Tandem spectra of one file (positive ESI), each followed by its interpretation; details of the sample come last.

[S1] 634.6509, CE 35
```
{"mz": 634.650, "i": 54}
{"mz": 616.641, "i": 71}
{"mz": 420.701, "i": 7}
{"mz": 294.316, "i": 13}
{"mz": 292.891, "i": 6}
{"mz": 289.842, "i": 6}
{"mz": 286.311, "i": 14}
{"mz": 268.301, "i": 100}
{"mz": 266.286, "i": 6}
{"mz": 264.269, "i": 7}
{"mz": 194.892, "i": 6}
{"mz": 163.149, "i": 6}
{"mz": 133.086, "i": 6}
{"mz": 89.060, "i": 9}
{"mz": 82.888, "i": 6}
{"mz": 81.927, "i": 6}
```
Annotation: Composition C42H84NO2+; not identified further. (p = 1.00). Eluted at 10.4 min.
Assigned peaks: 163.149 = C12H19+ | 264.269 = C18H34N+ | 268.301 = C18H38N+ | 286.311 = C18H40NO+ | 294.316 = C20H40N+ | 616.641 = C42H82NO+ (H2O lost) | 634.650 = C42H84NO2+ precursor

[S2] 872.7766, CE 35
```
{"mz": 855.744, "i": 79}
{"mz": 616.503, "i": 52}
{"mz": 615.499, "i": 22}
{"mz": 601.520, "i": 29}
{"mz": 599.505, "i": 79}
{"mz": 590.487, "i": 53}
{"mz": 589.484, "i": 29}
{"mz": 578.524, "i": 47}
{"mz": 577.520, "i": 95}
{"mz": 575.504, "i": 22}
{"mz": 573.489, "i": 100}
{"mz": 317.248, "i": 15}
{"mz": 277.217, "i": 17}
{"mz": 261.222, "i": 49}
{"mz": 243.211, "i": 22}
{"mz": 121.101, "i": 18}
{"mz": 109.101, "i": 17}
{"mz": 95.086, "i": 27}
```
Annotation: Lipid: TG 52:4 (C55H98O6, [M+NH4]+). Sum composition; the individual chains are not resolved. Eluted at 10.5 min.
Assigned peaks: 95.086 = C7H11+ | 109.101 = C8H13+ | 243.211 = C18H27+ | 261.222 = C18H29O+ | 277.217 = C18H29O2+ | 317.248 = C21H33O2+ | 573.489 = C37H65O4+ | 575.504 = C37H67O4+ | 577.520 = C37H69O4+ | 589.484 = C37H65O5+ | 599.505 = C39H67O4+ | 601.520 = C39H69O4+ | 615.499 = C39H67O5+ | 855.744 = C55H99O6+ (NH3 lost)

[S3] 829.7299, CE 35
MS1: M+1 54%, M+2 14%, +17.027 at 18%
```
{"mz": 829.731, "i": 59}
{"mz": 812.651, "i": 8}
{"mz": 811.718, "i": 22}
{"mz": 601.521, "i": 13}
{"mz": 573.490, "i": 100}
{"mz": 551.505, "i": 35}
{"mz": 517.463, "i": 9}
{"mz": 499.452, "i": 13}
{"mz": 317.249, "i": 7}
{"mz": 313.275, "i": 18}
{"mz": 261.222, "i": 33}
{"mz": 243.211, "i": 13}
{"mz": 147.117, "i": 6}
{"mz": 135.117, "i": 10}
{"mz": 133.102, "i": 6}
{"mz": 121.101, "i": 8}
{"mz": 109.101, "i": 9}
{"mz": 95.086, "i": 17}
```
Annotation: Ion C53H97O6+, likely [M+H]+ of C53H96O6; structure open. Likely class: Glycerolipids. (p = 0.97). Eluted at 10.5 min.
Assigned peaks: 95.086 = C7H11+ | 109.101 = C8H13+ | 133.102 = C10H13+ | 147.117 = C11H15+ | 243.211 = C18H27+ | 261.222 = C18H29O+ | 313.275 = C19H37O3+ | 317.249 = C21H33O2+ | 499.452 = C34H59O2+ | 517.463 = C34H61O3+ | 551.505 = C35H67O4+ | 573.490 = C37H65O4+ | 601.521 = C39H69O4+ | 811.718 = C53H95O5+ (H2O lost) | 829.731 = C53H97O6+ precursor

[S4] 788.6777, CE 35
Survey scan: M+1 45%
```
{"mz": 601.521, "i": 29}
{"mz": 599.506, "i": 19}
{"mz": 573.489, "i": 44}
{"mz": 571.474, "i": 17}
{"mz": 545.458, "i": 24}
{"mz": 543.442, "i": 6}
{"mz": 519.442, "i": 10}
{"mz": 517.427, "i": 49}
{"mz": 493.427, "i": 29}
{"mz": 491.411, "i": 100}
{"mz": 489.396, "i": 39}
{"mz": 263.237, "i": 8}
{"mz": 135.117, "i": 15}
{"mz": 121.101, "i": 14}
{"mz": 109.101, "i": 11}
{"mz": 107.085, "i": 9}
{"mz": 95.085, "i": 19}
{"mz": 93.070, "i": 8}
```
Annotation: Lipid: TG 46:4 (C49H86O6, [M+NH4]+). Eluted at 10.7 min.
Assigned peaks: 93.070 = C7H9+ | 95.085 = C7H11+ | 107.085 = C8H11+ | 109.101 = C8H13+ | 263.237 = C18H31O+ | 489.396 = C31H53O4+ | 491.411 = C31H55O4+ | 493.427 = C31H57O4+ | 517.427 = C33H57O4+ | 519.442 = C33H59O4+ | 543.442 = C35H59O4+ | 545.458 = C35H61O4+ | 571.474 = C37H63O4+ | 573.489 = C37H65O4+ | 599.506 = C39H67O4+ | 601.521 = C39H69O4+

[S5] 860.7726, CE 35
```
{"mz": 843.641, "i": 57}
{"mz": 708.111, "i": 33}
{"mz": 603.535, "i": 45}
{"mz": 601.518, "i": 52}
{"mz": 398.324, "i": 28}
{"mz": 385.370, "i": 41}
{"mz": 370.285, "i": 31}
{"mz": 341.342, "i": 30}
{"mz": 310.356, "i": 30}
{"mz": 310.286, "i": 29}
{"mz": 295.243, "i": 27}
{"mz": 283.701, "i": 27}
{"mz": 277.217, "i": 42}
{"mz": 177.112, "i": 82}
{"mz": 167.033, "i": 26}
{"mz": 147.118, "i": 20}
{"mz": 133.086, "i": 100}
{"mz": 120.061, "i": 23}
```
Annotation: Composition C54H102NO6+; not identified further. Likely class: Glycerolipids. (p = 1.00). Eluted at 11.0 min.
Assigned peaks: 147.118 = C11H15+ | 277.217 = C18H29O2+ | 295.243 = C22H31+ | 341.342 = C22H45O2+ | 385.370 = C27H47N+• | 601.518 = C39H69O4+ | 603.535 = C39H71O4+

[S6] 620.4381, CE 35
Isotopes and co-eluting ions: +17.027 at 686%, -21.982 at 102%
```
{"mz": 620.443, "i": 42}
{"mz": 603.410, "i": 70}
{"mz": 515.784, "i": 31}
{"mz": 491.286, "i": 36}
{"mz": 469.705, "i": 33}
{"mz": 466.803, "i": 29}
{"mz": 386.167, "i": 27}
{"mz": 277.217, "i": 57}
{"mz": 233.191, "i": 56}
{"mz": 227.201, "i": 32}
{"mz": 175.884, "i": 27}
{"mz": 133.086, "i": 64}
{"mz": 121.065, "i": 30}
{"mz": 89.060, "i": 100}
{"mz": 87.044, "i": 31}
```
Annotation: Ion C32H62NO10+, likely [M+NH4]+ of C32H58O10; structure open. (p = 0.94). Eluted at 11.0 min.
Possible structures for C32H58O10 [M+NH4]+ (probability): 0.29 Igepal CA, CC(C)(C)CC(C)(C)c1ccc(OCCOCCOCCOCCOCCOCCOCCOCCOCCO)cc1 | 0.17 CCCCCCCCc1ccc(OCCOCCOCCOCCOCCOCCOCCOCCOCCO)cc1 | 0.03 CCCCCCCCc1ccccc1OCCOCCOCCOCCOCCOCCOCCOCCOCCO | 0.51 something else
Assigned peaks: 87.044 = C4H7O2+ | 89.060 = C4H9O2+ | 121.065 = C8H9O+ | 133.086 = C6H13O3+ | 227.201 = C14H27O2+ | 233.191 = C16H25O+ | 277.217 = C18H29O2+ | 491.286 = C24H43O10+ | 603.410 = C32H59O10+ (NH3 lost) | 620.443 = C32H62NO10+ precursor

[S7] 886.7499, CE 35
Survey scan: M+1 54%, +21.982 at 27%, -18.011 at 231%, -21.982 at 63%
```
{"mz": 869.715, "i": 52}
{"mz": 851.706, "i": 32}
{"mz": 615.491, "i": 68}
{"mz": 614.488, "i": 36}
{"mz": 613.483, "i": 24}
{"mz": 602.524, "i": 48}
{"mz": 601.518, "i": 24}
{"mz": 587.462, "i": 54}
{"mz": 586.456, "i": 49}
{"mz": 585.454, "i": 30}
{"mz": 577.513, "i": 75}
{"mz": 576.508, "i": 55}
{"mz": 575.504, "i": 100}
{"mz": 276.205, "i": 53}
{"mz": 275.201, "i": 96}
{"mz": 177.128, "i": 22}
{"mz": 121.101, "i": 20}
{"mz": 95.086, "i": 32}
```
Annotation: Composition C53H101NNaO7+; not identified further. This ion alone may not settle the call. (p = 0.94). Eluted at 11.3 min.
Assigned peaks: 95.086 = C7H11+ | 177.128 = C12H17O+ | 275.201 = C18H27O2+ | 575.504 = C37H67O4+ | 586.456 = C35H63NaO5+• | 613.483 = C37H66NaO5+ | 614.488 = C37H67NaO5+•

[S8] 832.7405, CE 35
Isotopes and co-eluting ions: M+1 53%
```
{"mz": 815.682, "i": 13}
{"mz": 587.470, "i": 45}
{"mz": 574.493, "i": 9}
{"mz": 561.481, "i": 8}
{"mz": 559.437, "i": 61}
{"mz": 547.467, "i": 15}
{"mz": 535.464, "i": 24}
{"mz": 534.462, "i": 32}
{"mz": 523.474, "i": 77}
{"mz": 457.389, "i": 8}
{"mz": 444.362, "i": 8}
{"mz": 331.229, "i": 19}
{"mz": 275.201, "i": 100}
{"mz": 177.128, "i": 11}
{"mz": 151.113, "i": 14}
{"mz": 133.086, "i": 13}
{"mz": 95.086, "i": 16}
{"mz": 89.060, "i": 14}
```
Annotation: Ion C52H98NO6+, likely [M+NH4]+ of C52H94O6; structure open. Likely class: Glycerolipids. (p = 0.91). Eluted at 11.3 min.
Assigned peaks: 95.086 = C7H11+ | 151.113 = C10H15O+ | 177.128 = C12H17O+ | 275.201 = C18H27O2+ | 331.229 = C24H29N+• | 444.362 = C32H46N+ | 457.389 = C27H53O5+ | 523.474 = C33H63O4+

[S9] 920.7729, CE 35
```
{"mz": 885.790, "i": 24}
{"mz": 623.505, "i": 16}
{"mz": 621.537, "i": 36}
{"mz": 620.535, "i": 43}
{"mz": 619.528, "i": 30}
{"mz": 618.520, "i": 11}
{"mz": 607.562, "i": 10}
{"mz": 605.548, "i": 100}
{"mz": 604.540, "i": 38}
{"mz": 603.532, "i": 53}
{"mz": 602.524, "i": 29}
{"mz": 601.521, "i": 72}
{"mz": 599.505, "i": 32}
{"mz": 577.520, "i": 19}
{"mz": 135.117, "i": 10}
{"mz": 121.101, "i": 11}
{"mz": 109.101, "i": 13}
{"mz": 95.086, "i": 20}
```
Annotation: Tentative composition C59H102NO6+. Eluted at 11.5 min.
Assigned peaks: 95.086 = C7H11+ | 109.101 = C8H13+ | 577.520 = C37H69O4+ | 599.505 = C39H67O4+ | 601.521 = C39H69O4+ | 605.548 = C39H73O4+ | 618.520 = C39H70O5+• | 619.528 = C39H71O5+ | 623.505 = C41H67O4+

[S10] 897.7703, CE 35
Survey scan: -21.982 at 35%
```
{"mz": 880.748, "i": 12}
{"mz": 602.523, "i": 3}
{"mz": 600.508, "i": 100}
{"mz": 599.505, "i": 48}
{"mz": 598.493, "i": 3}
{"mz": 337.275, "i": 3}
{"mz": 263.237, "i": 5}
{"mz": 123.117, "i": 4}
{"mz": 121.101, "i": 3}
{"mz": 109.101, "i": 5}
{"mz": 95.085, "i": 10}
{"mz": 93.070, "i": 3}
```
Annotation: Best formula C56H97NO6 as [M+NH4]+; not identified further. Eluted at 11.6 min.
Assigned peaks: 95.085 = C7H11+ | 109.101 = C8H13+ | 263.237 = C18H31O+ | 599.505 = C39H67O4+

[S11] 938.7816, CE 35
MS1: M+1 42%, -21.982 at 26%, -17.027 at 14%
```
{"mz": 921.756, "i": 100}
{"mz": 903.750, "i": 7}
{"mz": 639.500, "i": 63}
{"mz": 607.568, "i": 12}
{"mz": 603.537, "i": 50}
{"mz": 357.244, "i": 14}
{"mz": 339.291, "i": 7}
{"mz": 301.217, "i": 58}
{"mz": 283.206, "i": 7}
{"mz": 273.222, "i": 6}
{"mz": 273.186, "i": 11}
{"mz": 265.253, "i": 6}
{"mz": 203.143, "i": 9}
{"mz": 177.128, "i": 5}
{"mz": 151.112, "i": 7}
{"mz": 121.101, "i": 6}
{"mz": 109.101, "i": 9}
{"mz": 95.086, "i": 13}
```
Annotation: Level 4: C59H100O7 | [M+NH4]+. Eluted at 11.9 min.
Assigned peaks: 95.086 = C7H11+ | 109.101 = C8H13+ | 151.112 = C10H15O+ | 177.128 = C12H17O+ | 203.143 = C14H19O+ | 265.253 = C18H33O+ | 273.186 = C18H25O2+ | 273.222 = C19H29O+ | 283.206 = C20H27O+ | 301.217 = C20H29O2+ | 339.291 = C21H39O3+ | 357.244 = C23H33O3+ | 603.537 = C39H71O4+ | 607.568 = C39H75O4+ | 639.500 = C41H67O5+ | 921.756 = C59H101O7+ (NH3 lost)

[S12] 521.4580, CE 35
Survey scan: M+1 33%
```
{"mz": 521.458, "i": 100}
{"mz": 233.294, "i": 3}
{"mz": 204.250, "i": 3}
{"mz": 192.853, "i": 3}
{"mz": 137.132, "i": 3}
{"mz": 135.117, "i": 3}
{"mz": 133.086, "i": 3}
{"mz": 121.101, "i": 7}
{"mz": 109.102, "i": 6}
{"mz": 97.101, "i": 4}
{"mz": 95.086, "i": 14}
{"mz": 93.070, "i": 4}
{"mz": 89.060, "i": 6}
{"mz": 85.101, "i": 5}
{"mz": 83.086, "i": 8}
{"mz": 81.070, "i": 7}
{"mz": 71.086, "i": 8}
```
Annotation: Composition C33H61O4+; not identified further. Likely class: Glycerolipids. (p = 1.00). Eluted at 12.0 min.
Assigned peaks: 71.086 = C5H11+ | 81.070 = C6H9+ | 83.086 = C6H11+ | 85.101 = C6H13+ | 93.070 = C7H9+ | 95.086 = C7H11+ | 97.101 = C7H13+ | 109.102 = C8H13+ | 137.132 = C10H17+ | 521.458 = C33H61O4+ precursor

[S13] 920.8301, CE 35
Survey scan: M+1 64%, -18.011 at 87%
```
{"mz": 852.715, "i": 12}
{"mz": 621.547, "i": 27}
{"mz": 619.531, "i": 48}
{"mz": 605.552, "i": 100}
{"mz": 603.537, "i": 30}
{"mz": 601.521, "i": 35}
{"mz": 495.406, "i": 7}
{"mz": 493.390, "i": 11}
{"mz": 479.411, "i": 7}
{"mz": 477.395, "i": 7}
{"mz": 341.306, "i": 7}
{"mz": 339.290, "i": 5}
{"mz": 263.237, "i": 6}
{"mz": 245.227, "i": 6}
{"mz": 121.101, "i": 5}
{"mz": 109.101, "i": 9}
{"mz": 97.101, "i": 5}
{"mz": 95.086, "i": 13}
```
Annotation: Composition C57H110NO7+; not identified further. Likely class: Glycerolipids. (p = 0.99). Eluted at 12.0 min.
Assigned peaks: 95.086 = C7H11+ | 97.101 = C7H13+ | 109.101 = C8H13+ | 245.227 = C18H29+ | 263.237 = C18H31O+ | 339.290 = C21H39O3+ | 341.306 = C21H41O3+ | 477.395 = C30H53O4+ | 479.411 = C30H55O4+ | 493.390 = C30H53O5+ | 495.406 = C30H55O5+ | 603.537 = C39H71O4+ | 605.552 = C39H73O4+ | 619.531 = C39H71O5+ | 621.547 = C39H73O5+

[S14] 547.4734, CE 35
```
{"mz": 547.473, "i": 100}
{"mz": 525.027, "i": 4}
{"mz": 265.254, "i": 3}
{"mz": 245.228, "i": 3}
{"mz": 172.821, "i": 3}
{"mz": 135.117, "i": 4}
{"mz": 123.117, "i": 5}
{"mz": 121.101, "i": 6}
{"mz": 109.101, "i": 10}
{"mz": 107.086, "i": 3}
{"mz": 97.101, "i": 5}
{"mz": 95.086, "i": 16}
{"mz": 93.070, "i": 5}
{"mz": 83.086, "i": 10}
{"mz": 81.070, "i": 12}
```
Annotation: Tentative composition C35H63O4+. (p = 0.67). Eluted at 12.0 min.
Assigned peaks: 81.070 = C6H9+ | 83.086 = C6H11+ | 93.070 = C7H9+ | 95.086 = C7H11+ | 97.101 = C7H13+ | 107.086 = C8H11+ | 109.101 = C8H13+ | 123.117 = C9H15+ | 265.254 = C18H33O+ | 547.473 = C35H63O4+ precursor

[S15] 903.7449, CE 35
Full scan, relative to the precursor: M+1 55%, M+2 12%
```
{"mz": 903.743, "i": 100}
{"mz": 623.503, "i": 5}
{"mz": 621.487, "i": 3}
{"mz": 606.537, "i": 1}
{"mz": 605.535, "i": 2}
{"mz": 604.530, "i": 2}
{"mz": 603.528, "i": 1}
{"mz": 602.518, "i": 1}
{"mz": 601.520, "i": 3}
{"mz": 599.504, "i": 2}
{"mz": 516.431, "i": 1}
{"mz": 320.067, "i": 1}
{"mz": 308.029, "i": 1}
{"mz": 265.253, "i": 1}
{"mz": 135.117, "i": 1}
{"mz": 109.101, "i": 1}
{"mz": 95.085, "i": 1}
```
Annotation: Ion C57H100NaO6+, likely [M+Na]+ of C57H100O6; structure open. Likely class: Glycerolipids. (p = 0.91). Eluted at 12.0 min.
Assigned peaks: 95.085 = C7H11+ | 109.101 = C8H13+ | 265.253 = C18H33O+ | 516.431 = C35H57NaO+• | 599.504 = C39H67O4+ | 903.743 = C57H100NaO6+ precursor

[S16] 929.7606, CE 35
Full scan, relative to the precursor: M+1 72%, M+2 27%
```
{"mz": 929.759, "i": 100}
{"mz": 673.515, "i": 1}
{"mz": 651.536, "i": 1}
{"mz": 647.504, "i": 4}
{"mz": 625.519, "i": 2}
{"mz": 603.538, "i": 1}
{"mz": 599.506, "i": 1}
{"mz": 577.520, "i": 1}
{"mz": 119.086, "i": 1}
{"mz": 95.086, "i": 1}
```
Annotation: Tentative composition C59H102NaO6+. Eluted at 12.3 min.
Assigned peaks: 95.086 = C7H11+ | 119.086 = C9H11+ | 599.506 = C39H67O4+ | 651.536 = C43H71O4+ | 673.515 = C43H70NaO4+ | 929.759 = C59H102NaO6+ precursor

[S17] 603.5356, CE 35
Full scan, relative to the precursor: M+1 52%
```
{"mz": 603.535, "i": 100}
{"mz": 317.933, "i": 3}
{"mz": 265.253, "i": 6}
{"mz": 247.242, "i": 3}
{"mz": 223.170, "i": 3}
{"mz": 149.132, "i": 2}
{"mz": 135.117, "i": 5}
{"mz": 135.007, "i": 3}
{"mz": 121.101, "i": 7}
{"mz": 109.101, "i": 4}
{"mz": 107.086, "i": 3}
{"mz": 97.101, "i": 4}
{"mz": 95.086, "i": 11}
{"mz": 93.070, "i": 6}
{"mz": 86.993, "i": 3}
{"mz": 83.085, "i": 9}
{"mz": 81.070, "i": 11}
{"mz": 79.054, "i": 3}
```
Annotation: Ion C39H71O4+, likely [M+H-H2O]+ of C39H72O5; structure open. Likely class: Glycerolipids. (p = 0.94). Eluted at 12.4 min.
Assigned peaks: 79.054 = C6H7+ | 81.070 = C6H9+ | 83.085 = C6H11+ | 93.070 = C7H9+ | 95.086 = C7H11+ | 97.101 = C7H13+ | 107.086 = C8H11+ | 109.101 = C8H13+ | 149.132 = C11H17+ | 223.170 = C14H23O2+ | 247.242 = C18H31+ | 265.253 = C18H33O+ | 603.535 = C39H71O4+ precursor

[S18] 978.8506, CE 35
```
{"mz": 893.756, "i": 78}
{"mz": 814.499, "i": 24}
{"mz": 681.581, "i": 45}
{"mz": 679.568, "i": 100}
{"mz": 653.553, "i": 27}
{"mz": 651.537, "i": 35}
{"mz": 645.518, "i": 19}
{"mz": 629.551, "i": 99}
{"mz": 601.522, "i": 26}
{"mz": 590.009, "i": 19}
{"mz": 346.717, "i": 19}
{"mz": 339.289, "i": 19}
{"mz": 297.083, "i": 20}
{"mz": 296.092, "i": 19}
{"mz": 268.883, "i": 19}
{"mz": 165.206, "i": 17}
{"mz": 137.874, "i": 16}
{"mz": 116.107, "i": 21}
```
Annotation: Composition C63H112NO6+; not identified further. Likely class: Glycerolipids. (p = 1.00). Eluted at 12.7 min.
Assigned peaks: 296.092 = C17H14NO4+ | 339.289 = C21H39O3+ | 629.551 = C41H73O4+ | 651.537 = C43H71O4+ | 653.553 = C43H73O4+ | 679.568 = C45H75O4+ | 681.581 = C45H77O4+ | 893.756 = C58H101O6+ (C5H11N lost)

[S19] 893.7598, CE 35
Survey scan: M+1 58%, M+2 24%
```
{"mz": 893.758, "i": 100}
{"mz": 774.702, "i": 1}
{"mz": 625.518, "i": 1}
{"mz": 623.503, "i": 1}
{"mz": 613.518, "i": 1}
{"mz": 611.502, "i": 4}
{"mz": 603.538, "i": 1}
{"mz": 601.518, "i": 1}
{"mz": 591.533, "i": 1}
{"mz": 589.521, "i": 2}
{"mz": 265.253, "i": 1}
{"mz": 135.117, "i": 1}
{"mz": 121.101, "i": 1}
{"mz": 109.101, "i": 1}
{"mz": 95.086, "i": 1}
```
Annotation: Ion C56H102NaO6+, likely [M+Na]+ of C56H102O6; structure open. Likely class: Glycerolipids. (p = 0.95). Eluted at 12.7 min.
Assigned peaks: 95.086 = C7H11+ | 109.101 = C8H13+ | 265.253 = C18H33O+ | 589.521 = C38H69O4+ | 603.538 = C39H71O4+ | 623.503 = C39H68NaO4+ | 893.758 = C56H102NaO6+ precursor

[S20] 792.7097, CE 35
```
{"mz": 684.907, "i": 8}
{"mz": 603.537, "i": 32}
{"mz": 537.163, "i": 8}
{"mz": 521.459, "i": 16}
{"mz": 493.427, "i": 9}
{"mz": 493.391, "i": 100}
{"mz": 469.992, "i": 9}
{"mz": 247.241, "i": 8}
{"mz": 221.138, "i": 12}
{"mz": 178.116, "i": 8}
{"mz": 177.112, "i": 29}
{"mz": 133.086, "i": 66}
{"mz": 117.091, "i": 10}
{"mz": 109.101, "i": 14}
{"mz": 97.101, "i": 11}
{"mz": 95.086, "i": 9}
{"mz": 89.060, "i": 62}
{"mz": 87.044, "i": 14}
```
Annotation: [M+NH4]+ of TG 46:2, C49H90O6 (rule-based lipid annotation). Sum composition; the individual chains are not resolved. Eluted at 12.7 min.
Assigned peaks: 87.044 = C4H7O2+ | 95.086 = C7H11+ | 97.101 = C7H13+ | 109.101 = C8H13+ | 117.091 = C6H13O2+ | 493.391 = C30H53O5+ | 493.427 = C31H57O4+ | 521.459 = C33H61O4+ | 603.537 = C39H71O4+

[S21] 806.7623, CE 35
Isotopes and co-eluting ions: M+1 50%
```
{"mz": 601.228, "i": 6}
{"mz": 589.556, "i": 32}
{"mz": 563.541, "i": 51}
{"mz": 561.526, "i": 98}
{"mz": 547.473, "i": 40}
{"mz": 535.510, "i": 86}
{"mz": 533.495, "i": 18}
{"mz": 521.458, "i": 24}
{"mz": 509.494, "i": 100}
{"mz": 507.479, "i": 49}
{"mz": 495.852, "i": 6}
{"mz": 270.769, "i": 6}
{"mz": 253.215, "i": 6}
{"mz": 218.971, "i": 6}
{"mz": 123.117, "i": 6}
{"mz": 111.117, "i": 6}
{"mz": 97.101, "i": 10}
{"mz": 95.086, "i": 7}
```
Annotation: Tentative composition C51H100NO5+. Eluted at 12.7 min.
Assigned peaks: 95.086 = C7H11+ | 97.101 = C7H13+ | 111.117 = C8H15+ | 123.117 = C9H15+ | 507.479 = C33H63O3+ | 509.494 = C33H65O3+ | 521.458 = C33H61O4+ | 533.495 = C35H65O3+ | 535.510 = C35H67O3+ | 561.526 = C37H69O3+ | 563.541 = C37H71O3+ | 589.556 = C39H73O3+

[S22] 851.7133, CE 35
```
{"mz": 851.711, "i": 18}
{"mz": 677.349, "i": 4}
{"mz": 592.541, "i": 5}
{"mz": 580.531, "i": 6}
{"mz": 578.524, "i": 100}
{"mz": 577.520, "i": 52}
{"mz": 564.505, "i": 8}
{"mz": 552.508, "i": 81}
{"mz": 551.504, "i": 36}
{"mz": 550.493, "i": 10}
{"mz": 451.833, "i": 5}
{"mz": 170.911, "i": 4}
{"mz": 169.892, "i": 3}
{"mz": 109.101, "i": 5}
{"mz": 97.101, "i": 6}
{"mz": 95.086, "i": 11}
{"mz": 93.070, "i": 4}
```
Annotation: Tentative composition C53H96NaO6+. Eluted at 12.8 min.
Assigned peaks: 93.070 = C7H9+ | 95.086 = C7H11+ | 97.101 = C7H13+ | 109.101 = C8H13+ | 551.504 = C35H67O4+ | 577.520 = C37H69O4+ | 851.711 = C53H96NaO6+ precursor

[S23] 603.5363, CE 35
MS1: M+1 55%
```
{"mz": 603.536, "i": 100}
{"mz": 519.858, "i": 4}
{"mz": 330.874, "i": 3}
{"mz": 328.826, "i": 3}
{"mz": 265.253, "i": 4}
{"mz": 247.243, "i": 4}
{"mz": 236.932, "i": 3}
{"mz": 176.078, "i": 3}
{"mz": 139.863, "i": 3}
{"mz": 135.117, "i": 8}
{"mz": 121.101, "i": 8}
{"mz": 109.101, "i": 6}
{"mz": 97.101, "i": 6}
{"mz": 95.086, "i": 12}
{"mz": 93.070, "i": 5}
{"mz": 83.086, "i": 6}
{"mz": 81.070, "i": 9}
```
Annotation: Ion C39H71O4+, likely [M+H-H2O]+ of C39H72O5; structure open. Likely class: Glycerolipids. (p = 0.94). Eluted at 12.9 min.
Assigned peaks: 81.070 = C6H9+ | 83.086 = C6H11+ | 93.070 = C7H9+ | 95.086 = C7H11+ | 97.101 = C7H13+ | 109.101 = C8H13+ | 265.253 = C18H33O+ | 603.536 = C39H71O4+ precursor

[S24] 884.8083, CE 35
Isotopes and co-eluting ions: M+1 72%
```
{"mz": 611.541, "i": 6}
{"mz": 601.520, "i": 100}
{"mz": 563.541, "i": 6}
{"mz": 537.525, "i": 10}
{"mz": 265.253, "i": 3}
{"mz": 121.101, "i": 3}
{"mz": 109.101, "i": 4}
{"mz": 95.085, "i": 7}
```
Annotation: Ion C57H106NO5+, likely [M+NH4]+ of C57H102O5; structure open. Likely class: Glycerolipids. (p = 0.92). Eluted at 13.0 min.
Assigned peaks: 95.085 = C7H11+ | 109.101 = C8H13+ | 537.525 = C35H69O3+ | 563.541 = C37H71O3+ | 601.520 = C39H69O4+ | 611.541 = C41H71O3+

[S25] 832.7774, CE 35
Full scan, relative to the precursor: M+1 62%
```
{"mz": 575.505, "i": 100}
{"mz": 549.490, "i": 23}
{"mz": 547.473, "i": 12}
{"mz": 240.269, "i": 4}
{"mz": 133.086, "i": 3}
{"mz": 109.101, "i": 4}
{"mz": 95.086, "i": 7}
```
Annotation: Ion C53H102NO5+, likely [M+NH4]+ of C53H98O5; structure open. Likely class: Glycerolipids. (p = 0.96). Eluted at 13.0 min.
Assigned peaks: 95.086 = C7H11+ | 109.101 = C8H13+ | 547.473 = C35H63O4+ | 549.490 = C35H65O4+ | 575.505 = C37H67O4+

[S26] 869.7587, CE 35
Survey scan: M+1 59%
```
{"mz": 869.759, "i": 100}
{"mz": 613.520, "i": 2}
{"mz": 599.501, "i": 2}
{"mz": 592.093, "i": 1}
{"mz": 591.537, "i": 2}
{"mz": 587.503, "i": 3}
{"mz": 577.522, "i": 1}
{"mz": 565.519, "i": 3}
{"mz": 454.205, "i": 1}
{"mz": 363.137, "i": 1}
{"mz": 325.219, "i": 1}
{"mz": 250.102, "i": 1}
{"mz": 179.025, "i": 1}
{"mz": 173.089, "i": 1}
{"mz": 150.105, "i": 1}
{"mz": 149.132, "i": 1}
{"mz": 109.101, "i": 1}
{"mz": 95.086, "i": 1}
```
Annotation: Ion C54H102NaO6+, likely [M+Na]+ of C54H102O6; structure open. Likely class: Glycerolipids. (p = 0.93). Eluted at 13.1 min.
Assigned peaks: 95.086 = C7H11+ | 109.101 = C8H13+ | 149.132 = C11H17+ | 150.105 = C10H14O+• | 591.537 = C38H71O4+ | 599.501 = C37H68NaO4+ | 613.520 = C38H70NaO4+ | 869.759 = C54H102NaO6+ precursor

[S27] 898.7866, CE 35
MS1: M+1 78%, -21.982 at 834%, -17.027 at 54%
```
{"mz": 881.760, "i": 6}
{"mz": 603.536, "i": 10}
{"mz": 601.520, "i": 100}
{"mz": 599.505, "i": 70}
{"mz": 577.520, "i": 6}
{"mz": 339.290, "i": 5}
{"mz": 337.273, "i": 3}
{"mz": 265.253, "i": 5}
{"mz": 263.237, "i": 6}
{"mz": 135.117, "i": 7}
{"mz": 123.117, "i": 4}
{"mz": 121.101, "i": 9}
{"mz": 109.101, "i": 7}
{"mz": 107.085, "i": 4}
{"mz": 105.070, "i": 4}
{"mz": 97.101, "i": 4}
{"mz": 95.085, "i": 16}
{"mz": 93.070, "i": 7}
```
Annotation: Composition C55H105NNaO6+; not identified further. This ion alone may not settle the call. (p = 0.96). Eluted at 13.2 min.
Assigned peaks: 93.070 = C7H9+ | 95.085 = C7H11+ | 107.085 = C8H11+ | 109.101 = C8H13+ | 123.117 = C9H15+ | 263.237 = C18H31O+ | 265.253 = C18H33O+ | 339.290 = C21H39O3+ | 577.520 = C37H69O4+ | 601.520 = C39H69O4+ | 603.536 = C39H71O4+ | 881.760 = C55H102NaO6+ (NH3 lost)

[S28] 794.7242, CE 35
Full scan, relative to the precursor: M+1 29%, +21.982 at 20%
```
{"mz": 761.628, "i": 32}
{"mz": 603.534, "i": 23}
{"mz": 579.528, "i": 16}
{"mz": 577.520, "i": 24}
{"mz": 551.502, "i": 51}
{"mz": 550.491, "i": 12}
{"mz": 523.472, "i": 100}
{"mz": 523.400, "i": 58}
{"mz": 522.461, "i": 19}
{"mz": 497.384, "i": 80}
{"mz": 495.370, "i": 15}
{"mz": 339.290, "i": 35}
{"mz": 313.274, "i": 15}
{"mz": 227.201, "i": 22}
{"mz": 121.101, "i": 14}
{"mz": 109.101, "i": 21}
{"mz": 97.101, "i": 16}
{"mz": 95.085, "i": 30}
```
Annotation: Lipid: TG 46:1 (C49H92O6, [M+NH4]+). Only the total of carbons and double bonds is known. Eluted at 13.2 min.
Assigned peaks: 95.085 = C7H11+ | 97.101 = C7H13+ | 109.101 = C8H13+ | 227.201 = C14H27O2+ | 313.274 = C19H37O3+ | 339.290 = C21H39O3+ | 497.384 = C29H53O6+ | 523.472 = C33H63O4+ | 551.502 = C35H67O4+ | 577.520 = C37H69O4+

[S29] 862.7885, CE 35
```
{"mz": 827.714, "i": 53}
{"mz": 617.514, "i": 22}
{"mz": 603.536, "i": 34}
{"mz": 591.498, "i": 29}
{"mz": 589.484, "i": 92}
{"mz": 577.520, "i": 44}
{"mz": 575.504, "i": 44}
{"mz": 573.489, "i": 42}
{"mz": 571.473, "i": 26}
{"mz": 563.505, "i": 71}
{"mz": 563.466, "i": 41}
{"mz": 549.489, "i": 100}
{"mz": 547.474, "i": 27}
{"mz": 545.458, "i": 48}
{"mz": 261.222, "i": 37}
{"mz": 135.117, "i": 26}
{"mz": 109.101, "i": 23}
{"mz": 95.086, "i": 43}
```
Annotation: Ion C54H104NO6+, likely [M+NH4]+ of C54H100O6; structure open. Likely class: Glycerolipids. (p = 0.98). Eluted at 13.3 min.
Assigned peaks: 95.086 = C7H11+ | 109.101 = C8H13+ | 261.222 = C18H29O+ | 547.474 = C35H63O4+ | 549.489 = C35H65O4+ | 563.466 = C35H63O5+ | 563.505 = C36H67O4+ | 575.504 = C37H67O4+ | 577.520 = C37H69O4+ | 591.498 = C37H67O5+ | 603.536 = C39H71O4+

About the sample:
Sample origin: Homo sapiens
Instrument: Obitrap ID-X Tribrid
Study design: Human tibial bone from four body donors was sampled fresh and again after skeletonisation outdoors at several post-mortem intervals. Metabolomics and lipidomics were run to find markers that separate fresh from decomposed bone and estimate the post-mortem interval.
Sample: decomposition stage: Fresh; clinical group: deceased body donor; material: tibial bone; time: 2-10 days (fresh, pre-placement); method: reversed-phase C18, positive ESI, lipidomics
Study: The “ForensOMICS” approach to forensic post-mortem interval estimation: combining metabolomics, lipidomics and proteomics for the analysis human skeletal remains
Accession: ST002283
